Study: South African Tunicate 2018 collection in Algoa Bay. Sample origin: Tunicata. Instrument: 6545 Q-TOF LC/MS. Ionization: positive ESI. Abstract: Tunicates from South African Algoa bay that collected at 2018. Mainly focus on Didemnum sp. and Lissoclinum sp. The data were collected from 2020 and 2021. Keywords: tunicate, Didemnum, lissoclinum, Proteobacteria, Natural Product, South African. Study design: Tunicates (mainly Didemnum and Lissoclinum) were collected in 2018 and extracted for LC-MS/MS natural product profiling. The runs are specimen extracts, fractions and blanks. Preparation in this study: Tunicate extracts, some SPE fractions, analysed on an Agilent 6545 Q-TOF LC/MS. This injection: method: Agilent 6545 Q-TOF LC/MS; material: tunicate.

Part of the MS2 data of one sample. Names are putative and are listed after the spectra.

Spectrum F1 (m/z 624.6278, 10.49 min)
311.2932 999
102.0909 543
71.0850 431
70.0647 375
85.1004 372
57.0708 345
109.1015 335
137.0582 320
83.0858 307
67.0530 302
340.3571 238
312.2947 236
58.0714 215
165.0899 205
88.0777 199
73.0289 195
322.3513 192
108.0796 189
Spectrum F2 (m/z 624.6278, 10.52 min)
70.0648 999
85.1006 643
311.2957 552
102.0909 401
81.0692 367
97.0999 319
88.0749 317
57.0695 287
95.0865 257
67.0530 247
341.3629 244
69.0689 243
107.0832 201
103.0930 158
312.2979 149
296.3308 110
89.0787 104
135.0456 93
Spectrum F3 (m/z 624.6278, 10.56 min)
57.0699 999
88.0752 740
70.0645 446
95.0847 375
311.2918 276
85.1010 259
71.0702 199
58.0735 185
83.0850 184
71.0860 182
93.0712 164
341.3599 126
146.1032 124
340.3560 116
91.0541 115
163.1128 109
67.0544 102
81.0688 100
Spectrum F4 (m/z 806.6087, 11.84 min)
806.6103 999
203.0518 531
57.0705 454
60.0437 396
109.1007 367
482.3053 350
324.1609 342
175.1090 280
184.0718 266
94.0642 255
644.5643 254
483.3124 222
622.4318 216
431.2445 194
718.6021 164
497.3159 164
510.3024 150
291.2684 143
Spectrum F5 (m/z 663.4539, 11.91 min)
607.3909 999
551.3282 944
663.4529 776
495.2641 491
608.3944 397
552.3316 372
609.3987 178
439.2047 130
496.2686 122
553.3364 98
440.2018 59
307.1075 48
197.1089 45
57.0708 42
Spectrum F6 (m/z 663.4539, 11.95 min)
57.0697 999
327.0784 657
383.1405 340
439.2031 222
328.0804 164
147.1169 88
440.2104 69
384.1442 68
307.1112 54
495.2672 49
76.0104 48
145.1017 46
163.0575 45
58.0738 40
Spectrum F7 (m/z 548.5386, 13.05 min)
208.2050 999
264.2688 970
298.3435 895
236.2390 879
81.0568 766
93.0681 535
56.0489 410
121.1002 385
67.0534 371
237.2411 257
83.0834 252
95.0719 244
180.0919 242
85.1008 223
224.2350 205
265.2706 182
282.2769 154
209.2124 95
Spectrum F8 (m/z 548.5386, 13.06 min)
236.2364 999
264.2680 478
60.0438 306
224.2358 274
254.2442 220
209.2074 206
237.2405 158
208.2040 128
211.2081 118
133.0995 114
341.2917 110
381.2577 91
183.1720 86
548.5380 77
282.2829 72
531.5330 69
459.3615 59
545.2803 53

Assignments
F1 (624.6278): Ion formula C40H82NO3+; adduct and structure open. Class: Fatty Acyls.
Possible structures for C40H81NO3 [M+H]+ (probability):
  2-[2-hydroxyethyl(octadecyl)amino]ethyl octadecanoate, CCCCCCCCCCCCCCCCCCN(CCO)CCOC(=O)CCCCCCCCCCCCCCCCC: 48%
  none of these: 52%
Peak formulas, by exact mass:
  57.0708 C4H9+
  70.0647 C4H8N+
  71.0850 C5H11+
  73.0289 C3H5O2+
  83.0858 C6H11+
  85.1004 C6H13+
  102.0909 C5H12NO+
  109.1015 C8H13+
  311.2932 C20H39O2+
  340.3571 C22H46NO+
F2 (624.6278): Ion formula C40H82NO3+; adduct and structure open. Class: Fatty Acyls.
Possible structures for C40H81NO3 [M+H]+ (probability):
  2-[2-hydroxyethyl(octadecyl)amino]ethyl octadecanoate, CCCCCCCCCCCCCCCCCCN(CCO)CCOC(=O)CCCCCCCCCCCCCCCCC: 48%
  none of these: 52%
Peak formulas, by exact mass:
  57.0695 C4H9+
  69.0689 C5H9+
  70.0648 C4H8N+
  81.0692 C6H9+
  85.1006 C6H13+
  88.0749 C4H10NO+
  95.0865 C7H11+
  102.0909 C5H12NO+
  296.3308 C20H42N+
  311.2957 C20H39O2+
F3 (624.6278): Ion formula C40H82NO3+; adduct and structure open. Class: Fatty Acyls.
Possible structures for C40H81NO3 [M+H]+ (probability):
  2-[2-hydroxyethyl(octadecyl)amino]ethyl octadecanoate, CCCCCCCCCCCCCCCCCCN(CCO)CCOC(=O)CCCCCCCCCCCCCCCCC: 48%
  none of these: 52%
Peak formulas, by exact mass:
  57.0699 C4H9+
  67.0544 C5H7+
  70.0645 C4H8N+
  71.0860 C5H11+
  81.0688 C6H9+
  83.0850 C6H11+
  85.1010 C6H13+
  88.0752 C4H10NO+
  91.0541 C7H7+
  95.0847 C7H11+
  340.3560 C22H46NO+
F4 (806.6087): Formula only (level 4): ion C47H85NO7P+; adduct uncertain.
Peak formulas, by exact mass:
  57.0705 C4H9+
  60.0437 C2H6NO+
  94.0642 C6H8N+
  109.1007 C8H13+
  291.2684 C20H35O+
  324.1609 C20H22NO3+
  482.3053 C26H45NO5P+
  483.3124 C26H46NO5P+•
  622.4318 C36H63O6P+•
  718.6021 C45H83O4P+•
  806.6103 precursor
F5 (663.4539): [M+H]+, C42H63O4P, CC(C)(C)c1ccc(OP(=O)(Oc2ccc(C(C)(C)C)cc2C(C)(C)C)Oc2ccc(C(C)(C)C)cc2C(C)(C)C)c(C(C)(C)C)c1, Tris(2,4-di-tert-butylphenyl)phosphate [level 2] Stereochemistry is not determined. (Organic phosphoric acids and derivatives).
Peak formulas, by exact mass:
  439.2047 C26H32O4P+
  495.2641 C30H40O4P+
  551.3282 C34H48O4P+
  607.3909 C38H56O4P+ loss of C4H8
  663.4529 precursor
F6 (663.4539): C42H64O4P+; most likely C42H63O4P as [M+H]+. No structure assigned. Class: Organic phosphoric acids and derivatives.
Possible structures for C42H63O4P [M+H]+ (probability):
  Tris(2,4-di-tert-butylphenyl)phosphate, CC(C)(C)c1ccc(OP(=O)(Oc2ccc(C(C)(C)C)cc2C(C)(C)C)Oc2ccc(C(C)(C)C)cc2C(C)(C)C)c(C(C)(C)C)c1: 46%
  tris[2-(2,4,4-trimethylpentan-2-yl)phenyl] phosphate, CC(C)(C)CC(C)(C)c1ccccc1OP(=O)(Oc1ccccc1C(C)(C)CC(C)(C)C)Oc1ccccc1C(C)(C)CC(C)(C)C: 5%
  none of these: 49%
Peak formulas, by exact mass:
  57.0697 C4H9+
  145.1017 C11H13+
  147.1169 C11H15+
  307.1112 C23H15O+
  383.1405 C22H24O4P+
  439.2031 C26H32O4P+
  495.2672 C30H40O4P+
F7 (548.5386): ceramide; Cer 36:1;O2; C36H71NO3; [M+H-H2O]+. Sum composition; the individual chains are not resolved.
Peak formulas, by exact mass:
  56.0489 C3H6N+
  67.0534 C5H7+
  85.1008 C6H13+
  121.1002 C9H13+
  208.2050 C14H26N+
  264.2688 C18H34N+
F8 (548.5386): [M+H-H2O]+ of Cer 36:1;O2, C36H71NO3 (rule-based lipid annotation). Sum composition; the individual chains are not resolved.
Peak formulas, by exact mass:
  60.0438 C2H6NO+
  236.2364 C16H30N+
  264.2680 C18H34N+
  548.5380 precursor
